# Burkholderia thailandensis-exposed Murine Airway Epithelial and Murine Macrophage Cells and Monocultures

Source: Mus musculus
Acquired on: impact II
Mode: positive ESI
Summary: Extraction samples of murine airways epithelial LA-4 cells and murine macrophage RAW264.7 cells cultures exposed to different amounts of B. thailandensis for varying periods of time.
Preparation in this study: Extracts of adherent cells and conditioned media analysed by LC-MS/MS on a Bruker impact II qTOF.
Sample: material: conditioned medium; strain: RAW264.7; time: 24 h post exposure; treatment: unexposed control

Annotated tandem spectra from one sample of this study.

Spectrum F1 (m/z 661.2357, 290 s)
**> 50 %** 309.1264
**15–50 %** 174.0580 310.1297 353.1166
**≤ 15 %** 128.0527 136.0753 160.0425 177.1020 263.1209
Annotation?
Precursor ion composition C21H45N2O19S+; no structure assigned.
Peak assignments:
- 128.0527 = C6H10NS+
- 136.0753 = C8H10NO+
- 160.0425 = C6H10NO2S+
- 174.0580 = C7H12NO2S+
- 177.1020 = C10H13N2O+
- 263.1209 = C14H19N2OS+
- 309.1264 = C15H21N2O3S+
- 353.1166 = C16H21N2O5S+

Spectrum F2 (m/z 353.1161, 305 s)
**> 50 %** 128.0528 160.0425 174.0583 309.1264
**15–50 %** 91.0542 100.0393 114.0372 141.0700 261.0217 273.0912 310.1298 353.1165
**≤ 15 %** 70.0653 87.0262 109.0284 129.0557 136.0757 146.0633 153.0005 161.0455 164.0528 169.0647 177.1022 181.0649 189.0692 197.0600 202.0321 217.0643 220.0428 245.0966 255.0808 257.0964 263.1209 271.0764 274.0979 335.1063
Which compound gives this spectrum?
C16H21N2O5S+; most likely C16H20N2O5S as [M+H]+. No structure assigned. Class: Carboxylic acids and derivatives. Confidence 0.92.
Peak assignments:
- 87.0262 = C4H7S+
- 91.0542 = C7H7+
- 100.0393 = C4H6NO2+
- 109.0284 = C6H5O2+
- 114.0372 = C5H8NS+
- 128.0528 = C6H10NS+
- 136.0757 = C8H10NO+
- 141.0700 = C11H9+
- 146.0633 = C6H12NOS+
- 153.0005 = C7H5O2S+
- 160.0425 = C6H10NO2S+
- 164.0528 = C9H10NS+
- 174.0583 = C7H12NO2S+
- 177.1022 = C10H13N2O+
- 217.0643 = C8H13N2O3S+
- 220.0428 = C11H10NO2S+
- 257.0964 = C11H17N2O3S+ (C5H4O2 lost)
- 261.0217 = C13H9O4S+ (C3H12N2O lost)
- 263.1209 = C14H19N2OS+ (C2H2O4 lost)
- 273.0912 = C11H17N2O4S+ (C5H4O lost)
- 274.0979 = C11H18N2O4S+•
- 309.1264 = C15H21N2O3S+ (CO2 lost)
- 335.1063 = C16H19N2O4S+ (H2O lost)
- 353.1165 = C16H21N2O5S+ (precursor)
Structure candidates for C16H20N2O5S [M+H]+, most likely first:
- 0.47 Benzylpenicilloic acid, CC1(C)SC(C(NC(=O)Cc2ccccc2)C(=O)O)NC1C(=O)O
- 0.13 CC1(C)C(C(=O)O)N2C(=O)C(NC(=O)Cc3ccccc3)C2[SH]1O
- 0.04 CC1(C)SCC(NC(=O)OCc2ccccc2)C(=O)NC1C(=O)O
- 0.36 other

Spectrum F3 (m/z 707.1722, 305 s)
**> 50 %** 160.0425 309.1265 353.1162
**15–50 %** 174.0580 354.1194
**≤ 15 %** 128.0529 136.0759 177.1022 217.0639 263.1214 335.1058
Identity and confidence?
Precursor ion composition C24H40N2O18PS+; no structure assigned.
Peak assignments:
- 128.0529 = C6H10NS+
- 136.0759 = C8H10NO+
- 160.0425 = C6H10NO2S+
- 174.0580 = C7H12NO2S+
- 177.1022 = C10H13N2O+

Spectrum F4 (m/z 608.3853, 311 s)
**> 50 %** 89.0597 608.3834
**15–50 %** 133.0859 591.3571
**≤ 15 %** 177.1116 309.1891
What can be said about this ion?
Tentative: HO-PEG13-OH (C26H54O14, [M+NH4]+), OCCOCCOCCOCCOCCOCCOCCOCCOCCOCCOCCOCCOCCO, or a close isomer.
Peak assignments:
- 89.0597 = C4H9O2+
- 133.0859 = C6H13O3+
- 177.1116 = C8H17O4+
- 608.3834 = C26H58NO14+ (precursor)

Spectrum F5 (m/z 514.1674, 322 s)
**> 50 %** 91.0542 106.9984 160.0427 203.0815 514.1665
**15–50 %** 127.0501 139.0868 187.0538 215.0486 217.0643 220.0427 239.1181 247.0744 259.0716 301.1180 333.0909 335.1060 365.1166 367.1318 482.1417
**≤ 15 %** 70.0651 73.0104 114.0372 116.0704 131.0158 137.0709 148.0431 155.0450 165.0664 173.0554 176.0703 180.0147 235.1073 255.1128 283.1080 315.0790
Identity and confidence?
C22H32N3O7S2+; most likely C22H31N3O7S2 as [M+H]+. No structure assigned. Class: Carboxylic acids and derivatives. Confidence 0.92.
Peak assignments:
- 70.0651 = C4H8N+
- 73.0104 = C3H5S+
- 91.0542 = C7H7+
- 114.0372 = C5H8NS+
- 116.0704 = C5H10NO2+
- 127.0501 = C5H7N2O2+
- 131.0158 = C5H7O2S+
- 137.0709 = C7H9N2O+
- 139.0868 = C7H11N2O+
- 148.0431 = C5H10NO2S+
- 155.0450 = C6H7N2O3+
- 160.0427 = C6H10NO2S+
- 165.0664 = C8H9N2O2+
- 173.0554 = C6H9N2O4+
- 176.0703 = C10H10NO2+
- 203.0815 = C11H11N2O2+
- 220.0427 = C11H10NO2S+
- 235.1073 = C12H15N2O3+
- 239.1181 = C15H15N2O+
- 255.1128 = C15H15N2O2+
- 259.0716 = C13H11N2O4+
- 283.1080 = C16H15N2O3+
- 301.1180 = C16H17N2O4+
- 315.0790 = C16H15N2O3S+
- 333.0909 = C16H17N2O4S+
- 335.1060 = C16H19N2O4S+
- 365.1166 = C17H21N2O5S+
- 367.1318 = C17H23N2O5S+
- 482.1417 = C21H28N3O6S2+ (CH4O lost)
- 514.1665 = C22H32N3O7S2+ (precursor)

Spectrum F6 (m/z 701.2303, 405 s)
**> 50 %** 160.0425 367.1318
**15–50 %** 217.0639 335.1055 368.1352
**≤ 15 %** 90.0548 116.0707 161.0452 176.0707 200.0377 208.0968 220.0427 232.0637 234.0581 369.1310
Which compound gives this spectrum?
Not annotated.

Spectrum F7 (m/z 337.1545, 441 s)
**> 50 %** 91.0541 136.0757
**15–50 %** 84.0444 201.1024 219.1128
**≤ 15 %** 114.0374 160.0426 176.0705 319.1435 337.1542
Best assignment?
Composition C20H21N2O3+; not identified further. Confidence 0.98.
Peak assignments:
- 84.0444 = C4H6NO+
- 91.0541 = C7H7+
- 136.0757 = C8H10NO+
- 176.0705 = C10H10NO2+
- 201.1024 = C12H13N2O+
- 219.1128 = C12H15N2O2+
- 319.1435 = C20H19N2O2+ (H2O lost)
- 337.1542 = C20H21N2O3+ (precursor)

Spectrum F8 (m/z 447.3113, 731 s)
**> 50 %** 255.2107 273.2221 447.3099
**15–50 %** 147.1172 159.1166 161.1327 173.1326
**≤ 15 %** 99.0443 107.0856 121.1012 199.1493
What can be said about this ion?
C27H43O5+; most likely C27H42O5 as [M+H]+. No structure assigned. Class: Steroids and steroid derivatives. Confidence 0.97.
Peak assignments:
- 99.0443 = C5H7O2+
- 107.0856 = C8H11+
- 121.1012 = C9H13+
- 147.1172 = C11H15+
- 159.1166 = C12H15+
- 161.1327 = C12H17+
- 173.1326 = C13H17+
- 255.2107 = C19H27+
- 273.2221 = C19H29O+
- 447.3099 = C27H43O5+ (precursor)
Structure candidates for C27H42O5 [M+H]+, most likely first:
- 0.30 CC1COC2(OC3CC4C5CCC6CC(O)CCC6(C)C5CCC4(C)C3C2C)C(O)C1=O
- 0.04 CC1C2C(CC3C4CCC5CC(O)CCC5(C)C4CCC32C)OC12CCC(C(=O)O)CO2 (in silico)
- 0.66 other

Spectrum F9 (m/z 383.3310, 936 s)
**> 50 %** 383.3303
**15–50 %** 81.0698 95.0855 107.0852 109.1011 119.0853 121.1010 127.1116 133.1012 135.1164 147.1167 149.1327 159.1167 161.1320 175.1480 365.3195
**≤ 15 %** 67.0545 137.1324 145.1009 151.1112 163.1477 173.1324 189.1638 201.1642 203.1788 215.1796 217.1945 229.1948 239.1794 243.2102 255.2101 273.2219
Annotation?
Composition C27H43O+; not identified further. Class: Steroids and steroid derivatives. Confidence 1.00.
Peak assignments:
- 67.0545 = C5H7+
- 81.0698 = C6H9+
- 95.0855 = C7H11+
- 107.0852 = C8H11+
- 109.1011 = C8H13+
- 119.0853 = C9H11+
- 121.1010 = C9H13+
- 127.1116 = C8H15O+
- 133.1012 = C10H13+
- 135.1164 = C10H15+
- 137.1324 = C10H17+
- 145.1009 = C11H13+
- 147.1167 = C11H15+
- 149.1327 = C11H17+
- 151.1112 = C10H15O+
- 159.1167 = C12H15+
- 161.1320 = C12H17+
- 163.1477 = C12H19+
- 173.1324 = C13H17+
- 175.1480 = C13H19+
- 189.1638 = C14H21+
- 201.1642 = C15H21+
- 203.1788 = C15H23+
- 215.1796 = C16H23+
- 217.1945 = C16H25+
- 229.1948 = C17H25+
- 239.1794 = C18H23+
- 243.2102 = C18H27+
- 255.2101 = C19H27+
- 273.2219 = C19H29O+
- 365.3195 = C27H41+ (H2O lost)
- 383.3303 = C27H43O+ (precursor)
Structure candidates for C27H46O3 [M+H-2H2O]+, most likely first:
- 0.06 Dihydroxycholesterol, CC(CCCC(C)C1CCC2C3CC=C4CC(O)CCC4(C)C3CCC12C)C(O)O
- 0.04 CC(CCCC(C)C1CCC2C3CC=C4CC(O)CCC4(C)C3CCC12C)COO
- 0.90 other

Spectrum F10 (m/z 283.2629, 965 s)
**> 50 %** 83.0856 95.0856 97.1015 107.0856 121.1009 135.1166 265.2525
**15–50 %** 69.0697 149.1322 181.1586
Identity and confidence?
Composition C18H35O2+; not identified further. Confidence 1.00.
Peak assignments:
- 69.0697 = C5H9+
- 83.0856 = C6H11+
- 95.0856 = C7H11+
- 97.1015 = C7H13+
- 107.0856 = C8H11+
- 121.1009 = C9H13+
- 135.1166 = C10H15+
- 149.1322 = C11H17+
- 181.1586 = C12H21O+
- 265.2525 = C18H33O+ (H2O lost)

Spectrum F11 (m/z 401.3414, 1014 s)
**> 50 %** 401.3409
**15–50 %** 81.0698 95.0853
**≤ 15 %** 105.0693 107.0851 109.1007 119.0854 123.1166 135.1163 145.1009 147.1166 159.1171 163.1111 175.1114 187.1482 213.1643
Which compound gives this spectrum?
Composition C27H45O2+; not identified further. Class: Steroids and steroid derivatives. Confidence 1.00.
Peak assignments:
- 81.0698 = C6H9+
- 95.0853 = C7H11+
- 105.0693 = C8H9+
- 107.0851 = C8H11+
- 109.1007 = C8H13+
- 119.0854 = C9H11+
- 123.1166 = C9H15+
- 135.1163 = C10H15+
- 145.1009 = C11H13+
- 147.1166 = C11H15+
- 159.1171 = C12H15+
- 163.1111 = C11H15O+
- 175.1114 = C12H15O+
- 187.1482 = C14H19+
- 213.1643 = C16H21+
- 401.3409 = C27H45O2+ (precursor)

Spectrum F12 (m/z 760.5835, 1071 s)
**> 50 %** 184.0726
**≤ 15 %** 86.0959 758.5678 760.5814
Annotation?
C42H83NO8P+; most likely C42H82NO8P as [M+H]+. No structure assigned. Class: Glycerophospholipids. Confidence 0.95.
Peak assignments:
- 184.0726 = C5H15NO4P+
- 760.5814 = C42H83NO8P+ (precursor)

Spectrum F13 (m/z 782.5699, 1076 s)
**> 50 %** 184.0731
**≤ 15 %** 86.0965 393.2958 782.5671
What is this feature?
C44H81NO8P+; most likely C44H80NO8P as [M+H]+. No structure assigned. Class: Glycerophospholipids. Confidence 0.91.
Peak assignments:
- 86.0965 = C5H12N+
- 184.0731 = C5H15NO4P+
- 782.5671 = C44H81NO8P+ (precursor)

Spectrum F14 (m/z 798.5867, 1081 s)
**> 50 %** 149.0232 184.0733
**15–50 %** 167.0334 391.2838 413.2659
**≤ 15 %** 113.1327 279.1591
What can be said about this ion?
Unknown.

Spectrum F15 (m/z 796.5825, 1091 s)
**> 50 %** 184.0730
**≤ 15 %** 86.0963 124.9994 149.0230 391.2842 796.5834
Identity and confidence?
Composition C45H83NO8P+; not identified further. Class: Glycerophospholipids. Confidence 0.96.
Peak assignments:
- 86.0963 = C5H12N+
- 124.9994 = C2H6O4P+
- 149.0230 = C8H5O3+
- 184.0730 = C5H15NO4P+
- 391.2842 = C24H39O4+
- 796.5834 = C45H83NO8P+ (precursor)

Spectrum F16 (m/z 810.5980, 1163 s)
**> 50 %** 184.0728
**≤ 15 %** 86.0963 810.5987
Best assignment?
C46H85NO8P+; most likely C46H84NO8P as [M+H]+. No structure assigned. Class: Glycerophospholipids. Confidence 0.96.
Peak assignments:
- 86.0963 = C5H12N+
- 184.0728 = C5H15NO4P+
- 810.5987 = C46H85NO8P+ (precursor)

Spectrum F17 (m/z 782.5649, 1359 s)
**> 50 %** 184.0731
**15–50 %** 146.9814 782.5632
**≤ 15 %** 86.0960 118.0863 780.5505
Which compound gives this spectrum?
Composition C42H82NNaO8P+; not identified further. Class: Glycerophospholipids. Confidence 0.95.
Peak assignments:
- 86.0960 = C5H12N+
- 118.0863 = C5H12NO2+
- 146.9814 = C2H5NaO4P+
- 782.5632 = C42H82NNaO8P+ (precursor)
